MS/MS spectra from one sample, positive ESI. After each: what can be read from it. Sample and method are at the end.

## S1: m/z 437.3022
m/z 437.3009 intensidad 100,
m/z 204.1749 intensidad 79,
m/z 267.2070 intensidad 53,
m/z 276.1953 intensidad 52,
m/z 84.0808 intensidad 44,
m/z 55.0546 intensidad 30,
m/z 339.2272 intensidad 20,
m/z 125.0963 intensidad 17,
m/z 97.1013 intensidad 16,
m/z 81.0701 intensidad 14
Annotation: Ion C24H41N2O5+, likely [M+H]+ of C24H40N2O5; structure open. Retention 5.8 min.
Assigned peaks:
  55.0546 C4H7+
  81.0701 C6H9+
  84.0808 C5H10N+
  97.1013 C7H13+
  125.0963 C8H13O+
  204.1749 C14H22N+
  267.2070 C15H27N2O2+
  276.1953 C17H26NO2+
  339.2272 C18H31N2O4+
  437.3009 C24H41N2O5+ (precursor)

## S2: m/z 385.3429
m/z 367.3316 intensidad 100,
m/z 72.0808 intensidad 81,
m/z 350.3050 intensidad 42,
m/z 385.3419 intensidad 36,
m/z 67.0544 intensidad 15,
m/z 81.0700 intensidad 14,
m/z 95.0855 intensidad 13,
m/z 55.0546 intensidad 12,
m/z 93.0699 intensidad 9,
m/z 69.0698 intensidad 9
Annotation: Ion C22H45N2O3+, likely [M+H]+ of C22H44N2O3; structure open. Likely class: Fatty Acyls. Retention 5.8 min.
Assigned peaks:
  55.0546 C4H7+
  67.0544 C5H7+
  69.0698 C5H9+
  72.0808 C4H10N+
  81.0700 C6H9+
  93.0699 C7H9+
  95.0855 C7H11+
  350.3050 C22H40NO2+
  367.3316 C22H43N2O2+
  385.3419 C22H45N2O3+ (precursor)

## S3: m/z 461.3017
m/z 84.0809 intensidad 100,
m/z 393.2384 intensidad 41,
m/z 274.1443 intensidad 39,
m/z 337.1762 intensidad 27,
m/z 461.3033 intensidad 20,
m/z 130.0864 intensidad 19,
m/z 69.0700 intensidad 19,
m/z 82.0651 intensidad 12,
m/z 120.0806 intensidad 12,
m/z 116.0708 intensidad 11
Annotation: Ion formula C26H41N2O5+; adduct and structure open. Retention 5.8 min.
Assigned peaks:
  69.0700 C5H9+
  82.0651 C5H8N+
  84.0809 C5H10N+
  116.0708 C5H10NO2+
  120.0806 C8H10N+
  130.0864 C6H12NO2+
  274.1443 C16H20NO3+
  337.1762 C17H25N2O5+
  393.2384 C21H33N2O5+
  461.3033 C26H41N2O5+ (precursor)

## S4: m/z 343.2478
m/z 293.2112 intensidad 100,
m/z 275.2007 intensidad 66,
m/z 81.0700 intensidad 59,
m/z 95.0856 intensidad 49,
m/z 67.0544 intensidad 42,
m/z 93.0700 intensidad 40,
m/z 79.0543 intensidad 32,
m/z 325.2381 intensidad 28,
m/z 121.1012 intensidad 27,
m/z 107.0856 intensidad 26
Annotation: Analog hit: methyl (2E,6E,10R)-10,11-dihydroxy-3,7,11-trimethyldodeca-2,6-dienoate | COC(=O)C=C(C)CCC=C(C)CCC(O)C(C)(C)O | [M+H]+ | delta +58.0419 | +C3H6O. 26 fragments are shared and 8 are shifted. So [M+H]+ of C19H34O5. The formula is firmer than the structure. Retention 5.9 min.
Assigned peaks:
  67.0544 C5H7+
  79.0543 C6H7+
  81.0700 C6H9+
  93.0700 C7H9+
  95.0856 C7H11+
  107.0856 C8H11+
  121.1012 C9H13+
  275.2007 C18H27O2+
  293.2112 C18H29O3+
  325.2381 C19H33O4+

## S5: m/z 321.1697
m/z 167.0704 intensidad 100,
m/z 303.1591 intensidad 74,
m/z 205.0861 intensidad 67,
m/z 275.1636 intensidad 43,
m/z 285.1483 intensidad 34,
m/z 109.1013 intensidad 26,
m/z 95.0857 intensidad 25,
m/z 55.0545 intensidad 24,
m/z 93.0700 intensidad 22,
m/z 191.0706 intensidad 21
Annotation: Ion formula C18H25O5+; adduct and structure open. Retention 5.9 min.
Assigned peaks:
  55.0545 C4H7+
  93.0700 C7H9+
  95.0857 C7H11+
  109.1013 C8H13+
  167.0704 C9H11O3+
  191.0706 C11H11O3+
  205.0861 C12H13O3+
  275.1636 C17H23O3+
  285.1483 C18H21O3+
  303.1591 C18H23O4+

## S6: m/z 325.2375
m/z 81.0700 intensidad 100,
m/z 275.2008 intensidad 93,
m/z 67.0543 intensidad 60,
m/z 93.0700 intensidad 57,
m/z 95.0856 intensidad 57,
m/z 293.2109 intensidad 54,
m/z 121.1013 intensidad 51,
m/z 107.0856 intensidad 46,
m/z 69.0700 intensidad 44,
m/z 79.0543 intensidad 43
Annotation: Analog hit: FA 18:2;O3 | [M+H-H2O]+ | delta +14.0157 | +CH2. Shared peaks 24, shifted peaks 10. Ion formula C19H33O4+. Suggests one more CH2 (methylated form or homolog). Treat the relationship as a lead only. May be an in-source fragment of S4. Retention 6.0 min.
Assigned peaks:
  67.0543 C5H7+
  69.0700 C5H9+
  79.0543 C6H7+
  81.0700 C6H9+
  93.0700 C7H9+
  95.0856 C7H11+
  107.0856 C8H11+
  121.1013 C9H13+
  275.2008 C18H27O2+
  293.2109 C18H29O3+

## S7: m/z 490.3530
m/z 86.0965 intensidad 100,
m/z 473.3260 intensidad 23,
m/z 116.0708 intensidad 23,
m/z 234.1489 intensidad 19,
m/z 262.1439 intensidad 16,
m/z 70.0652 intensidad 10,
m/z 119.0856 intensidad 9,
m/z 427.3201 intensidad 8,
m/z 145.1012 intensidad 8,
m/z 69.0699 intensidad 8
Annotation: Ion formula C29H48NO5+; adduct and structure open. Retention 5.8 min.
Assigned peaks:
  69.0699 C5H9+
  119.0856 C9H11+
  145.1012 C11H13+
  234.1489 C14H20NO2+
  262.1439 C15H20NO3+
  427.3201 C28H43O3+
  473.3260 C29H45O5+

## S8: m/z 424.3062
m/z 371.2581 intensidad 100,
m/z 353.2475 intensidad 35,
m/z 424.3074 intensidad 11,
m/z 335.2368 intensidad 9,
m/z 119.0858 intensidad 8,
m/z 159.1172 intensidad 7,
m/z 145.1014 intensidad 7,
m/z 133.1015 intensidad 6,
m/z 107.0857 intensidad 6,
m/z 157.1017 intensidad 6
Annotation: Putatively 3-Dehydrocholic acid (C24H38O5, [M+NH4]+): CC(CCC(=O)O)C1CCC2C3C(O)CC4CC(=O)CCC4(C)C3CC(O)C12C Stereochemistry is not determined. Belongs to Lipids and lipid-like molecules / Steroids and steroid derivatives. Retention 6.0 min.
Assigned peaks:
  107.0857 C8H11+
  119.0858 C9H11+
  133.1015 C10H13+
  145.1014 C11H13+
  157.1017 C12H13+
  159.1172 C12H15+
  335.2368 C24H31O+
  353.2475 C24H33O2+
  371.2581 C24H35O3+
  424.3074 C24H42NO5+ (precursor)

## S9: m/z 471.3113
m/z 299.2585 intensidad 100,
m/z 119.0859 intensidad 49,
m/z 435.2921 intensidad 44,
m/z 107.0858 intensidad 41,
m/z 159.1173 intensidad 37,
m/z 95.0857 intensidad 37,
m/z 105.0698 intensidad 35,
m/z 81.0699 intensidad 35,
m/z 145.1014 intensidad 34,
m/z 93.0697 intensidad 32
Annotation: Ion formula C29H43O5+; adduct and structure open. Retention 5.9 min.
Assigned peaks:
  81.0699 C6H9+
  93.0697 C7H9+
  95.0857 C7H11+
  105.0698 C8H9+
  107.0858 C8H11+
  119.0859 C9H11+
  145.1014 C11H13+
  159.1173 C12H15+
  299.2585 C18H35O3+
Ranked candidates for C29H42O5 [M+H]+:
  C=C1CC2C(C)(CC1O)CC1OC(=O)C23CCC2(C)C4CC(O)C(=O)C(C)C4(C)CCC2C13C, p=0.09
  C=C1C(O)C(O)CC2(C)C1CCC1(C)C2C2OC2C23OC(=O)C4(CCC(C)(C)CC42)CCC13C, p=0.08
  C=C1CCC23CCC4(C)C5(C)CCC6C(C)(CO)C(O)CCC6(C)C5C5OC5C4(OC2=O)C3C1, p=0.08
  19alpha-19-Hydroxy-3,11-dioxo-12-ursen-28-oic acid, CC1CCC2(C(=O)O)CCC3C(=CC(=O)C4C3(C)CCC3C(C)(C)C(=O)CCC34C)C2C1(C)O, p=0.04
  none of these, p=0.71

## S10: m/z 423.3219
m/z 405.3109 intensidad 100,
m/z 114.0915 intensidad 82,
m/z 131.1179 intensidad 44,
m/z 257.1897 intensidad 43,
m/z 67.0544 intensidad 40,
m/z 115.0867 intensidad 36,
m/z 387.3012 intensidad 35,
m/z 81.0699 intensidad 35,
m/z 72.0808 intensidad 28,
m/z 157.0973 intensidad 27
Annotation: Ion C24H43N2O4+, likely [M+H]+ of C24H42N2O4; structure open. Retention 6.0 min.
Assigned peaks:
  67.0544 C5H7+
  72.0808 C4H10N+
  81.0699 C6H9+
  114.0915 C6H12NO+
  115.0867 C5H11N2O+
  131.1179 C6H15N2O+
  157.0973 C7H13N2O2+
  387.3012 C24H39N2O2+
  405.3109 C24H41N2O3+

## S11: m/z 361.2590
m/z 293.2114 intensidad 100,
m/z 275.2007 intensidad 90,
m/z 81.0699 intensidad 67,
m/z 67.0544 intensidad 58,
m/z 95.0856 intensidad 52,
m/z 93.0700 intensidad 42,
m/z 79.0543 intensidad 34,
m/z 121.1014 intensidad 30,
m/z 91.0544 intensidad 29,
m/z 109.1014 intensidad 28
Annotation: Ion C19H37O6+, likely [M+H]+ of C19H36O6; structure open. Likely class: Fatty Acyls. Retention 5.9 min.
Assigned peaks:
  67.0544 C5H7+
  79.0543 C6H7+
  81.0699 C6H9+
  91.0544 C7H7+
  93.0700 C7H9+
  95.0856 C7H11+
  109.1014 C8H13+
  121.1014 C9H13+
  275.2007 C18H27O2+
  293.2114 C18H29O3+

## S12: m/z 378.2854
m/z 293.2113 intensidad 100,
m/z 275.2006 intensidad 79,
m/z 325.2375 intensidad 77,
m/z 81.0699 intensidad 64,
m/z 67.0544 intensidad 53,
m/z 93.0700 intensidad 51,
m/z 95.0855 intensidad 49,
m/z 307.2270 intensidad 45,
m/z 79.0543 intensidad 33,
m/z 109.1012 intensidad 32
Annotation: Ion C19H40NO6+, likely [M+NH4]+ of C19H36O6; structure open. Likely class: Fatty Acyls. Retention 5.9 min.
Assigned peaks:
  67.0544 C5H7+
  79.0543 C6H7+
  81.0699 C6H9+
  93.0700 C7H9+
  95.0855 C7H11+
  109.1012 C8H13+
  275.2006 C18H27O2+
  293.2113 C18H29O3+
  307.2270 C19H31O3+
  325.2375 C19H33O4+

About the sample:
Sample origin: Mus musculus
Mass spectrometer: Q Exactive
Strain: C57BL/6J
Material: feces
Method: Q Exactive
Project: Hyperglycemic Gut Antibiotic Resilience
Repository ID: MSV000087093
